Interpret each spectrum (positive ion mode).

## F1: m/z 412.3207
70.0653 1 (C4H8N+) | 76.0394 1 (C2H6NO2+) | 81.0698 1 (C6H9+) | 84.0808 3 (C5H10N+) | 93.0698 1 (C7H9+) | 107.0853 3 (C8H11+) | 109.1011 3 (C8H13+) | 119.0853 1 (C9H11+) | 121.1011 4 | 123.0802 1 (C8H11O+) | 131.0853 7 (C10H11+) | 133.1012 2 (C10H13+) | 140.1068 1 (C8H14NO+) | 145.1011 2 (C11H13+) | 147.1171 2 (C11H15+) | 149.0961 11 (C10H13O+) | 151.1116 1 (C10H15O+) | 157.1013 5 (C12H13+) | 159.1165 3 (C12H15+) | 163.1116 6 (C11H15O+) | 171.1165 1 (C13H15+) | 211.1480 1 (C16H19+) | 253.1950 13 (C19H25+) | 271.2054 27 (C19H27O+) | 273.2209 1 (C19H29O+) | 355.2641 1 | 383.2941 15 (C26H39O2+) | 412.3207 100 (precursor)
Identity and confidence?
Composition C27H42NO2+; not identified further. Class: Steroids and steroid derivatives. (p = 1.00). Retention time: 4.7 min.

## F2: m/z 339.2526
67.0544 16 (C5H7+) | 69.0701 6 (C5H9+) | 79.0544 10 (C6H7+) | 81.0700 26 (C6H9+) | 83.0492 13 (C5H7O+) | 83.0856 10 (C6H11+) | 85.0649 8 | 91.0542 12 (C7H7+) | 93.0699 15 (C7H9+) | 95.0856 16 (C7H11+) | 99.0802 25 | 105.0700 9 (C8H9+) | 107.0856 22 (C8H11+) | 109.1012 12 (C8H13+) | 111.0809 7 (C7H11O+) | 119.0854 11 (C9H11+) | 121.1012 12 | 125.0959 100 (C8H13O+) | 127.0753 11 | 131.0855 10 (C10H11+) | 133.1012 15 (C10H13+) | 137.0961 7 (C9H13O+) | 145.1010 9 (C11H13+) | 147.1168 8 (C11H15+) | 149.0963 9 (C10H13O+) | 159.1165 11 (C12H15+) | 161.1324 8 (C12H17+) | 163.1114 10 (C11H15O+) | 169.1016 6 | 177.1270 6 (C12H17O+) | 221.1531 6 | 239.1795 7 (C18H23+) | 257.1898 14 (C18H25O+) | 275.2008 45 (C18H27O2+) | 293.2102 35 (C18H29O3+) | 321.2452 8
What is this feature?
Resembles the [M+H-H2O]+ spectrum of FA 18:2;O3 (m/z 311.2217); the precursor differs by +C2H4. Ion formula C20H35O4+. Reads as C2H4 more (chain two carbons longer, or two methyls). The formula is firmer than the structure. Retention time: 4.7 min.

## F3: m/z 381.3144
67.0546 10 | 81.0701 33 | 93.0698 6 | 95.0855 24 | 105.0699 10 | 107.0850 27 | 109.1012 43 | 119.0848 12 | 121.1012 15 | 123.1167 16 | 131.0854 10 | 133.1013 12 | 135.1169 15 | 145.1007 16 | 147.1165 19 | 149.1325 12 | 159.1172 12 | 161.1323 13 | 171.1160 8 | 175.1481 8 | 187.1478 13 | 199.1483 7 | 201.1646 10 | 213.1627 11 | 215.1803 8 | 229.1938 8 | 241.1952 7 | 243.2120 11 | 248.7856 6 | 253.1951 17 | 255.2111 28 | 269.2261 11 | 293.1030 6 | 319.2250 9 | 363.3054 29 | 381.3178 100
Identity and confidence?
Not annotated. Retention time: 4.7 min.

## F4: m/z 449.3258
83.0856 5 (C6H11+) | 85.0646 11 (C5H9O+) | 95.0856 9 (C7H11+) | 101.9306 4 | 107.0855 9 (C8H11+) | 109.1010 6 (C8H13+) | 110.0596 7 | 113.0594 7 (C6H9O2+) | 119.0852 9 (C9H11+) | 121.1010 5 | 133.1011 12 (C10H13+) | 143.0854 7 (C11H11+) | 145.1014 13 (C11H13+) | 147.1165 13 (C11H15+) | 152.0097 4 | 157.1009 8 (C12H13+) | 159.1163 9 (C12H15+) | 173.1320 11 (C13H17+) | 175.1119 5 (C12H15O+) | 197.1324 7 (C15H17+) | 199.1478 7 (C15H19+) | 201.1646 5 | 211.1479 6 (C16H19+) | 239.2836 4 | 253.1951 66 | 271.2056 100 (C19H27O+) | 289.2168 36 (C19H29O2+) | 373.2747 9 | 377.2826 5 (C27H37O+) | 395.2968 9 | 399.7984 5 | 413.3034 12 (C27H41O3+) | 431.3156 27 (C27H43O4+)
Which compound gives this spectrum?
Composition C27H45O5+; not identified further. (p = 1.00). Retention time: 4.7 min.

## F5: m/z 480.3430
95.0603 9 (C5H7N2+) | 110.0712 70 (C5H8N3+) | 112.0869 7 (C5H10N3+) | 156.0767 33 (C6H10N3O2+) | 434.3380 16 (C25H44N3O3+) | 436.3525 3 (C25H46N3O3+) | 480.3429 100 (precursor)
Best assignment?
C26H46N3O5+; most likely C26H45N3O5 as [M+H]+. No structure assigned. (p = 0.96). Retention time: 4.8 min.
Candidates for C26H45N3O5 [M+H]+, with the chance of each: 23% O=C(O)CCCCCCCCCCCCCCCCCCC(=O)NC(Cc1cnc[nH]1)C(=O)O (in silico); 77% none of these

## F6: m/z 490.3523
70.0654 12 (C4H8N+) | 100.0756 5 (C5H10NO+) | 121.0647 8 (C8H9O+) | 147.1167 8 (C11H15+) | 156.1020 7 (C8H14NO2+) | 159.1167 4 (C12H15+) | 161.0961 7 (C11H13O+) | 161.1324 7 (C12H17+) | 165.0906 5 (C10H13O2+) | 173.1323 5 (C13H17+) | 255.2104 38 (C19H27+) | 273.2210 28 (C19H29O+) | 383.2941 26 (C26H39O2+) | 412.3203 24 (C27H42NO2+) | 426.2998 4 (C27H40NO3+) | 430.3311 100 (C27H44NO3+) | 472.3416 10 (C29H46NO4+) | 490.3521 77 (precursor)
Which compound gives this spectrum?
Composition C29H48NO5+; not identified further. (p = 1.00). Retention time: 4.8 min.

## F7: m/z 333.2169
60.0448 16 (C2H6NO+) | 81.0701 15 (C6H9+) | 86.0965 10 (C5H12N+) | 93.0700 10 (C7H9+) | 95.0855 13 (C7H11+) | 112.1120 78 (C7H14N+) | 119.0855 11 (C9H11+) | 121.1011 12 | 128.9108 9 | 143.0853 12 (C11H11+) | 146.0963 100 (C10H12N+) | 155.1064 10 (C9H15O2+) | 186.1490 87 (C10H20NO2+) | 213.1649 10 | 259.1809 37 (C16H23N2O+) | 290.0206 11 | 294.8948 13
What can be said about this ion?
C19H29N2O3+; most likely C19H28N2O3 as [M+H]+. No structure assigned. (p = 0.79). Retention time: 4.8 min.

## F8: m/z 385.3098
81.0700 17 (C6H9+) | 83.0856 9 (C6H11+) | 93.0698 14 (C7H9+) | 95.0854 24 (C7H11+) | 105.0698 12 (C8H9+) | 107.0854 17 (C8H11+) | 109.1011 17 (C8H13+) | 111.0801 10 (C7H11O+) | 119.0854 13 (C9H11+) | 121.1009 15 | 129.0910 23 (C7H13O2+) | 133.1011 16 (C10H13+) | 135.1167 20 (C10H15+) | 145.1011 20 (C11H13+) | 147.1168 16 (C11H15+) | 149.1322 10 (C11H17+) | 159.1168 19 (C12H15+) | 161.1322 18 (C12H17+) | 171.1166 9 (C13H15+) | 173.1322 13 (C13H17+) | 175.1478 9 (C13H19+) | 187.1477 12 (C14H19+) | 199.1479 11 (C15H19+) | 201.1633 13 (C15H21+) | 213.1634 17 (C16H21+) | 215.1792 15 (C16H23+) | 227.1792 15 | 239.1792 10 (C18H23+) | 241.1957 10 | 253.1950 17 (C19H25+) | 255.2106 11 (C19H27+) | 281.2260 8 | 323.2733 10 | 349.2888 17 | 367.2984 17 (C26H39O+) | 385.3098 100 (precursor)
Identity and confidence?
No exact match. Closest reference: 24-oxocholesterol (LMST01010133), CC(C)C(=O)CCC(C)C1CCC2C3CC=C4CC(O)CCC4(C)C3CCC12C ([M+H-H2O]+ 383.3308), shifted by +1.9793 (+O -CH2). That gives C26H41O2+. The formula is firmer than the structure. Retention time: 4.8 min.

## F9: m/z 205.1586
55.0547 5 (C4H7+) | 57.0704 17 (C4H9+) | 67.0545 16 (C5H7+) | 69.0702 5 (C5H9+) | 79.0544 27 (C6H7+) | 81.0700 16 (C6H9+) | 83.0491 5 (C5H7O+) | 85.0649 14 (C5H9O+) | 91.0542 20 (C7H7+) | 93.0698 28 (C7H9+) | 95.0490 3 (C6H7O+) | 95.0856 12 (C7H11+) | 105.0698 34 (C8H9+) | 107.0854 17 (C8H11+) | 109.1012 6 (C8H13+) | 113.9638 10 | 117.0698 26 (C9H9+) | 119.0854 18 (C9H11+) | 121.0649 4 (C8H9O+) | 121.1011 37 | 131.0855 42 (C10H11+) | 131.9742 3 | 133.1016 10 (C10H13+) | 135.0802 7 (C9H11O+) | 135.1165 9 (C10H15+) | 145.1012 28 (C11H13+) | 147.1166 4 (C11H15+) | 149.0958 10 (C10H13O+) | 159.1171 9 (C12H15+) | 161.1324 16 (C12H17+) | 163.1115 6 (C11H15O+) | 163.1484 5 (C12H19+) | 175.1479 5 (C13H19+) | 177.1636 8 (C13H21+) | 187.1480 32 (C14H19+) | 205.1587 100 (precursor)
Annotation?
Composition C14H21O+; not identified further. (p = 1.00). Retention time: 4.9 min.
Candidates for C14H20O [M+H]+, with the chance of each: 8% tetradeca-2,4,6,8-tetraenal, CCCCCC=CC=CC=CC=CC=O; 92% none of these

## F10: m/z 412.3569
66.9558 3 | 70.0655 5 (C4H8N+) | 85.0283 4 | 95.0855 8 (C7H11+) | 112.1120 44 (C7H14N+) | 126.0001 4 | 133.1008 4 (C10H13+) | 145.1013 5 (C11H13+) | 147.1164 8 (C11H15+) | 184.0363 4 | 225.1963 21 | 253.1932 11 | 269.1892 8 (C19H25O+) | 271.2047 7 (C19H27O+) | 293.0904 5 | 383.2943 7 | 394.3139 6 | 412.3591 100 (precursor)
What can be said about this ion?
Composition C28H46NO+; not identified further. (p = 0.95). Retention time: 4.9 min.

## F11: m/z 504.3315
95.0853 4 (C7H11+) | 100.0392 19 (C4H6NO2+) | 114.0547 9 (C5H8NO2+) | 121.1005 5 | 133.1010 4 (C10H13+) | 135.1172 4 (C10H15+) | 145.1009 5 (C11H13+) | 147.1167 9 (C11H15+) | 149.0964 4 (C10H13O+) | 159.1165 9 (C12H15+) | 161.1322 11 (C12H17+) | 170.0811 5 (C8H12NO3+) | 173.1322 7 (C13H17+) | 174.1275 34 (C12H16N+) | 179.0703 8 (C10H11O3+) | 192.1017 11 (C11H14NO2+) | 193.0860 7 (C11H13O3+) | 210.1120 6 (C11H16NO3+) | 255.2105 66 (C19H27+) | 273.2211 59 (C19H29O+) | 345.2790 6 (C23H37O2+) | 357.2777 5 (C24H37O2+) | 383.2939 4 (C26H39O2+) | 415.2837 9 (C26H39O4+) | 426.2997 8 (C27H40NO3+) | 444.3105 100 (C27H42NO4+) | 486.3223 6 (C29H44NO5+) | 504.3306 64 (precursor)
Which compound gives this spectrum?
Composition C29H46NO6+; not identified further. Class: Steroids and steroid derivatives. (p = 1.00). Retention time: 4.9 min.

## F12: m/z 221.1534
55.0547 7 | 67.0546 15 (C5H7+) | 79.0543 13 (C6H7+) | 81.0699 28 (C6H9+) | 83.0854 7 (C6H11+) | 85.0649 11 | 91.0543 9 (C7H7+) | 93.0698 46 (C7H9+) | 95.0856 18 (C7H11+) | 97.0647 11 (C6H9O+) | 105.0698 20 (C8H9+) | 107.0856 32 (C8H11+) | 109.0644 7 (C7H9O+) | 109.1012 11 (C8H13+) | 111.0803 6 (C7H11O+) | 119.0854 35 (C9H11+) | 121.1011 23 | 123.0803 20 (C8H11O+) | 133.0648 7 (C9H9O+) | 133.1010 14 (C10H13+) | 135.0809 7 (C9H11O+) | 137.0957 13 (C9H13O+) | 139.0753 6 (C8H11O2+) | 143.0852 7 (C11H11+) | 147.0800 6 (C10H11O+) | 147.1000 7 | 147.1164 19 (C11H15+) | 159.1171 9 (C12H15+) | 161.0965 9 (C11H13O+) | 161.1324 88 (C12H17+) | 165.0910 11 (C10H13O2+) | 175.1118 14 (C12H15O+) | 175.1481 31 (C13H19+) | 185.1328 31 (C14H17+) | 203.1432 53 (C14H19O+) | 221.1538 100 (precursor)
Which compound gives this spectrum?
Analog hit: Valerenic acid | CC(=CC1CCC(C)C2CCC(C)=C12)C(=O)O | [M+H]+ | delta -14.0157 | -CH2. Formula C14H20O2, [M+H]+. Likely change: one CH2 fewer (demethylated form or lower homolog). The scaffold is a hypothesis. Retention time: 5.0 min.

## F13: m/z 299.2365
81.0699 12 (C6H9+) | 83.0855 8 (C6H11+) | 85.0649 12 (C5H9O+) | 93.0699 13 (C7H9+) | 95.0855 14 (C7H11+) | 97.1013 8 | 105.0698 13 (C8H9+) | 107.0854 10 (C8H11+) | 109.1012 16 (C8H13+) | 119.0854 15 (C9H11+) | 121.1013 10 | 131.0856 11 (C10H11+) | 133.1011 13 (C10H13+) | 135.1168 10 (C10H15+) | 145.1008 16 (C11H13+) | 147.1169 18 (C11H15+) | 149.1320 7 (C11H17+) | 159.1168 25 (C12H15+) | 161.1322 18 (C12H17+) | 171.1163 11 (C13H15+) | 173.1326 11 (C13H17+) | 175.1479 9 (C13H19+) | 185.1314 9 (C14H17+) | 187.1483 6 (C14H19+) | 189.1270 15 (C13H17O+) | 197.1325 8 (C15H17+) | 199.1480 10 (C15H19+) | 205.1553 6 | 211.1476 13 (C16H19+) | 225.1646 13 (C17H21+) | 241.1949 12 (C18H25+) | 253.1953 16 (C19H25+) | 253.2722 6 | 255.2110 7 (C19H27+) | 281.2259 69 (C21H29+) | 299.2369 100 (precursor)
What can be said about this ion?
pregnenolone, C21H32O2, [M+H-H2O]+, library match (level 2). SMILES C12CC=C3CC(O)CCC3(C)C1CCC1(C)C(C(C)=O)CCC21 A positional isomer or stereoisomer could give the same spectrum. Retention time: 5.0 min.

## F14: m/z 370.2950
67.0545 6 (C5H7+) | 74.0602 70 (C3H8NO+) | 81.0700 11 (C6H9+) | 92.0705 100 (C3H10NO2+) | 95.0854 5 (C7H11+) | 109.1013 5 (C8H13+) | 334.2743 5 (C21H36NO2+) | 352.2845 67 (C21H38NO3+) | 352.3296 4 | 370.2980 8 (precursor)
Identity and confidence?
Composition C21H40NO4+; not identified further. (p = 1.00). Retention time: 5.1 min.

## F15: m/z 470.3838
81.0701 8 (C6H9+) | 93.0699 5 (C7H9+) | 95.0855 4 (C7H11+) | 107.0855 8 (C8H11+) | 109.1010 14 (C8H13+) | 119.0856 4 (C9H11+) | 121.0646 9 (C8H9O+) | 121.1014 5 | 123.1163 5 (C9H15+) | 131.0854 6 (C10H11+) | 133.1011 6 (C10H13+) | 135.1168 4 (C10H15+) | 145.1012 14 (C11H13+) | 147.1165 6 (C11H15+) | 149.0958 5 (C10H13O+) | 159.1167 11 (C12H15+) | 161.1323 5 (C12H17+) | 173.1317 7 (C13H17+) | 199.1478 4 (C15H19+) | 213.1637 6 (C16H21+) | 241.1931 5 | 253.1945 7 (C19H25+) | 255.2090 11 | 269.1901 7 | 281.2263 6 | 363.3039 12 | 381.3150 100 (C27H41O+) | 399.3255 51 (C27H43O2+) | 410.3043 16 | 417.3362 27 (C27H45O3+) | 452.3161 4
Annotation?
C27H52NO5+; most likely C27H48O5 as [M+NH4]+. No structure assigned. (p = 0.96). Retention time: 5.1 min.
Candidates for C27H48O5 [M+NH4]+, with the chance of each: 14% 5beta-Bufol, CC(CCCC(C)(O)CO)C1CCC2C3C(O)CC4CC(O)CCC4(C)C3CC(O)C12C; 8% 5b-Cholestane-3a,7a,12a,24,25-pentol, CC(CCC(O)C(C)(C)O)C1CCC2C3C(O)CC4CC(O)CCC4(C)C3CC(O)C12C; 5% 5b-Cholestane-3a,7a,12a,23R,25-pentol, CC(CC(O)CC(C)(C)O)C1CCC2C3C(O)CC4CC(O)CCC4(C)C3CC(O)C12C; 4% 5beta-cholestane-3alpha,7alpha,12alpha,24,26-pentol, CC(CO)C(O)CCC(C)C1CCC2C3C(O)CC4CC(O)CCC4(C)C3CC(O)C12C; 69% none of these

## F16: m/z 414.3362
70.0653 2 (C4H8N+) | 76.0395 3 (C2H6NO2+) | 81.0699 2 (C6H9+) | 84.0807 2 (C5H10N+) | 93.0700 2 (C7H9+) | 95.0856 2 (C7H11+) | 105.0700 2 (C8H9+) | 107.0855 2 (C8H11+) | 109.1010 2 (C8H13+) | 121.1013 3 | 131.0852 6 (C10H11+) | 133.1013 2 (C10H13+) | 135.1167 3 (C10H15+) | 145.1013 2 (C11H13+) | 147.1165 4 (C11H15+) | 149.0959 11 (C10H13O+) | 149.1328 2 (C11H17+) | 158.0811 2 | 159.1171 2 (C12H15+) | 161.1323 5 (C12H17+) | 163.1116 6 (C11H15O+) | 173.1322 1 (C13H17+) | 201.1640 2 (C15H21+) | 215.1794 3 (C16H23+) | 253.1959 2 | 255.2105 17 (C19H27+) | 271.2057 2 (C19H27O+) | 273.2209 33 (C19H29O+) | 321.2577 2 (C24H33+) | 339.2689 3 (C24H35O+) | 385.3095 20 (C26H41O2+) | 396.3304 3 | 414.3374 100 (precursor)
Identity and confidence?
Composition C27H44NO2+; not identified further. (p = 1.00). Retention time: 5.1 min.

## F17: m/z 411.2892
81.0700 20 (C6H9+) | 93.0698 11 (C7H9+) | 95.0853 21 (C7H11+) | 105.0697 20 (C8H9+) | 107.0855 25 (C8H11+) | 109.1010 18 (C8H13+) | 119.0853 14 (C9H11+) | 121.1009 11 | 123.1168 10 | 133.1008 12 (C10H13+) | 135.1168 11 (C10H15+) | 143.0854 14 (C11H11+) | 145.1004 19 (C11H13+) | 147.1170 22 (C11H15+) | 157.1012 21 (C12H13+) | 159.1166 20 (C12H15+) | 169.1004 9 (C13H13+) | 171.1168 16 (C13H15+) | 173.1326 10 (C13H17+) | 183.1163 13 (C14H15+) | 185.1316 13 (C14H17+) | 197.1321 14 (C15H17+) | 199.1480 9 (C15H19+) | 211.1477 16 (C16H19+) | 213.1626 12 | 223.1490 9 | 225.1637 10 (C17H21+) | 251.1802 11 | 253.1950 12 | 269.1895 14 (C19H25O+) | 283.1693 9 | 285.1839 16 | 299.2004 12 | 375.2661 8 | 393.2773 57 (C27H37O2+) | 411.2863 100 (precursor)
What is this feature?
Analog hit: 9-acetyl-17-hydroxy-10,14-dimethyl-20-oxahexacyclo[11.9.0.0<2,10>.0<4,9>.0<14, 19>.0<19,21>]docosane | CC(=O)C12CCCCC1CC1C3CC4OC45CC(O)CCC5(C)C3CCC12C | [M+H-H2O]+ | delta +42.0106 | +C2H2O. Ion formula C27H39O3+. The link is tentative. Retention time: 5.1 min.

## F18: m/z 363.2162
57.0340 7 (C3H5O+) | 69.0701 8 (C5H9+) | 71.0858 12 (C5H11+) | 79.0544 10 (C6H7+) | 81.0700 100 (C6H9+) | 91.0540 13 (C7H7+) | 95.0854 11 (C7H11+) | 99.0803 20 (C6H11O+) | 105.0699 19 (C8H9+) | 107.0856 7 (C8H11+) | 109.1010 7 (C8H13+) | 117.0542 8 (C5H9O3+) | 117.0697 9 (C9H9+) | 119.0854 9 (C9H11+) | 129.0696 15 (C10H9+) | 131.0854 66 (C10H11+) | 133.0652 12 (C9H9O+) | 143.0854 9 (C11H11+) | 145.1012 13 (C11H13+) | 147.0800 11 (C10H11O+) | 147.1166 9 (C11H15+) | 151.1118 15 (C10H15O+) | 155.0852 9 (C12H11+) | 169.0642 7 (C12H9O+) | 169.1004 12 (C13H13+) | 173.0957 14 (C12H13O+) | 187.1480 13 (C14H19+) | 189.1274 8 (C13H17O+) | 203.1430 10 (C14H19O+) | 211.1480 9 (C16H19+) | 229.1587 15 (C16H21O+) | 243.1741 13 (C17H23O+) | 247.1690 11 (C16H23O2+) | 271.1693 18 (C18H23O2+) | 345.2069 12 (C21H29O4+) | 363.2147 38 (precursor)
Which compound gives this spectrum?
Composition C21H31O5+; not identified further. (p = 1.00). Retention time: 5.1 min.

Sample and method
Source given for the study: environmental samples
Mass spectrometer: Q Exactive
Preparation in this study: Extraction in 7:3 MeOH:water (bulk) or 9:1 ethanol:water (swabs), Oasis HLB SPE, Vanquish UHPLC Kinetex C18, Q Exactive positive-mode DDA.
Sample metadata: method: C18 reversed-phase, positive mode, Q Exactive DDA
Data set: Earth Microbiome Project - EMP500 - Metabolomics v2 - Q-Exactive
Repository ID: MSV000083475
